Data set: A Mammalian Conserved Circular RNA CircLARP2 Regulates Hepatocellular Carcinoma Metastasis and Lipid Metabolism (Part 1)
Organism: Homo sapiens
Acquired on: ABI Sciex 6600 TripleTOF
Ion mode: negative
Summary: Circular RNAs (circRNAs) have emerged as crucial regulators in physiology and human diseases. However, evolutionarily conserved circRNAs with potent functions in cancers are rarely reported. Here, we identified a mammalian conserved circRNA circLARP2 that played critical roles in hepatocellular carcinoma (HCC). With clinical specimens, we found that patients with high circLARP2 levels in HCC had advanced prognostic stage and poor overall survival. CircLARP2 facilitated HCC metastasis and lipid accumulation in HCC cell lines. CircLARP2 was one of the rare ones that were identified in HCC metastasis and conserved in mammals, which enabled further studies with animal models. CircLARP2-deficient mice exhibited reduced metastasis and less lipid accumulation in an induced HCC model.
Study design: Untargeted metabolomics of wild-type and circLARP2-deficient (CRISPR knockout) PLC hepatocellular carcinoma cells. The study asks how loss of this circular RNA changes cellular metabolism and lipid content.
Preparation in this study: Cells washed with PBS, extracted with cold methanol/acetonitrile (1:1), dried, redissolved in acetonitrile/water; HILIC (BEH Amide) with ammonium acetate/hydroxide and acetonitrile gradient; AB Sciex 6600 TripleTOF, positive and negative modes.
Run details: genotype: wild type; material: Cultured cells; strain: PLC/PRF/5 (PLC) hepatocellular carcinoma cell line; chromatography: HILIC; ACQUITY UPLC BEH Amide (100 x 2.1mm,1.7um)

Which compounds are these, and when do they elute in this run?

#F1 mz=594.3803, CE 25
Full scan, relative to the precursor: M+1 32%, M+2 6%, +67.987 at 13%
131.0344	65	C5H7O4-
174.9564	51
214.8853	74
224.0692	108	C7H15NO5P-
309.2809	999	C20H37O2-
458.1960	82
534.3577	719	C27H53NO7P- (loss of C2H4O2)
Result: [M+HCOO]- of LPC 20:1, C28H56NO7P (rule-based lipid annotation). Observed at 2.80 min.

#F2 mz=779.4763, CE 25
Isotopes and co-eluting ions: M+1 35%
102.9566	127
112.9849	145
162.0922	116
225.1860	180	C14H25O2-
241.0135	268	C6H10O8P-
255.2344	260	C16H31O2-
353.3581	139
719.5544	167
779.4766	999	C39H72O13P- (precursor)
Result: phosphatidylinositol; PI 14:1_16:0; C39H73O13P; [M-H]-. Chain lengths come from the fragments; sn-positions and double-bond positions are open. Observed at 6.80 min.

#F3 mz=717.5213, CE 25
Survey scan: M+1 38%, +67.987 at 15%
78.9581	65
168.0426	219	C4H11NO4P-
253.2179	477	C16H29O2-
657.4999	999	C36H70N2O6P- (loss of C2H4O2)
Result: sphingomyelin; SM 32:2;O2; C37H73N2O6P; [M+HCOO]-. Observed at 6.60 min.

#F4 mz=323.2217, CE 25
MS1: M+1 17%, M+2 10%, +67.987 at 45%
102.9563	90
146.9608	65
174.9562	151
186.9296	219
186.9395	223
254.9249	261
255.2339	999	C16H31O2- (loss of CHNaO2)
323.2210	428	C17H32NaO4- (precursor)
Result: The ion is C17H32NaO4-. This ion alone may not settle the call. (p = 0.92). Observed at 4.36 min.

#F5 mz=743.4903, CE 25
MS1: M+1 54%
112.9842	87
205.1119	104
251.2021	83	C16H27O2-
253.2183	999	C16H29O2-
279.2343	819	C18H31O2-
335.9648	89
683.5143	509
743.4915	367	C40H72O10P- (precursor)
Result: Ion formula probably C40H72O10P-. Observed at 7.02 min.

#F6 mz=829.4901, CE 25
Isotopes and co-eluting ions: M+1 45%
112.9855	87
152.9962	88	C3H6O5P-
223.0036	90
227.2017	287	C14H27O2-
241.0135	330	C6H10O8P-
303.2338	329	C20H31O2-
304.3045	70
363.1949	135	C17H32O6P-
412.4988	72
525.2496	198	C23H42O11P-
586.6214	78
829.4896	999	C43H74O13P- (precursor)
Result: [M-H]- of PI 14:0_20:4, C43H75O13P (rule-based lipid annotation). Double-bond positions are not determined. Observed at 6.87 min.

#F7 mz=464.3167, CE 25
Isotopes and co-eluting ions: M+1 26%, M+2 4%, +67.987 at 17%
78.9581	50
140.0113	76	C2H7NO4P-
196.0381	232	C5H11NO5P-
267.2702	60	C18H35O-
403.2629	29	C21H40O5P- (loss of C2H7NO)
464.3164	999	C23H47NO6P- (precursor)
Result: The ion is C23H47NO6P-. Likely class: Glycerophospholipids. (p = 1.00). Observed at 3.32 min.

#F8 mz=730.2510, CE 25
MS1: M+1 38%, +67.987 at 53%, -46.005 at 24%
97.8892	255
190.0005	333
199.0412	319
214.0722	405	C9H12NO5-
214.0918	403
548.2682	999	C30H35FN5O4-
594.2767	477	C31H37FN5O6-
616.2528	562	C31H34N7O7-
685.5707	269
Result: The ion is best explained as C32H37FN7O12-. Observed at 3.32 min.

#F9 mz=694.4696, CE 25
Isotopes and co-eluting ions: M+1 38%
199.1699	793
202.9631	86
213.8029	162
227.2020	999	C14H27O2-
301.9054	157
354.9276	108
450.1451	78
561.8063	87
625.2126	82
634.4457	446	C33H65NO8P- (loss of C2H4O2)
Result: PC 12:0_14:0, C34H68NO8P, [M+HCOO]-; phosphatidylcholine by its class-specific fragments. Observed at 6.48 min.

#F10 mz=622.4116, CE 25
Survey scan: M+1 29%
112.9840	188
136.9904	198
252.9546	215
288.9347	243
301.9462	303
304.9159	469
337.3139	999
418.8927	241
562.3884	805	C29H57NO7P- (loss of C2H4O2)
Result: LPC 22:1, C30H60NO7P, [M+HCOO]-; lysophosphatidylcholine by its class-specific fragments. Double-bond position and branching are not determined. Observed at 4.16 min.

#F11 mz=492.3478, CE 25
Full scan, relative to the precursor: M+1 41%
78.9581	62
152.9953	15	C3H6O5P-
158.9775	14
168.0431	52	C4H11NO4P-
174.9559	45
215.8707	18
224.0694	185	C7H15NO5P-
235.2587	13
267.2707	57	C18H35O-
278.9151	16
288.9393	92
288.9699	15
355.3910	15
421.2758	15
454.2767	15
492.3483	999	C25H51NO6P- (precursor)
Result: The ion is C25H51NO6P-. (p = 0.97). Observed at 3.02 min.

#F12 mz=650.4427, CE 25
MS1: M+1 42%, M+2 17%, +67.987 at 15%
139.8738	52
174.9559	253
224.0693	129	C7H15NO5P-
242.9434	309
301.7419	57
306.3641	53
310.9309	117
365.3439	999	C24H45O2-
378.8623	58
378.9182	56
380.9477	60
446.8601	66
590.4213	747	C31H61NO7P- (loss of C2H4O2)
Result: lysophosphatidylcholine; LPC 24:1; C32H64NO7P; [M+HCOO]-. Observed at 6.01 min.

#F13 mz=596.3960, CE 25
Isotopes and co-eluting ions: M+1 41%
79.0956	148
120.9478	154
159.9536	149
174.9558	192
268.7545	153
286.1039	157
311.2962	877	C20H39O2-
341.8635	146
381.7483	180
392.8962	212
460.7964	160
512.6802	164
536.3725	999	C27H55NO7P- (loss of C2H4O2)
Result: Lipid: LPC 20:0 (C28H58NO7P, [M+HCOO]-). Observed at 4.06 min.

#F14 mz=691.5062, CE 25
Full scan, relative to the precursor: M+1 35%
78.9582	50
112.9850	125
168.0430	190	C4H11NO4P-
351.2539	66
631.4838	999	C34H68N2O6P- (loss of C2H4O2)
631.6009	50
Result: Level 3: SM 30:1;O2 | C35H71N2O6P | [M+HCOO]-. Observed at 6.25 min.

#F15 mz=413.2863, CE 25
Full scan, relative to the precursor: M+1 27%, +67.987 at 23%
174.9560	61
276.9179	74
278.2874	49
335.3076	675	C21H39N2O- (loss of CH2O2S)
367.2972	213	C21H39N2O3- (loss of CH2S)
379.2982	999	C22H39N2O3- (loss of H2S)
413.2862	137	C22H41N2O3S- (precursor)
Result: Ion C22H41N2O3S-, likely [M-H]- of C22H42N2O3S; structure open. Likely class: Carboxylic acids and derivatives. (p = 0.96). Observed at 3.90 min.
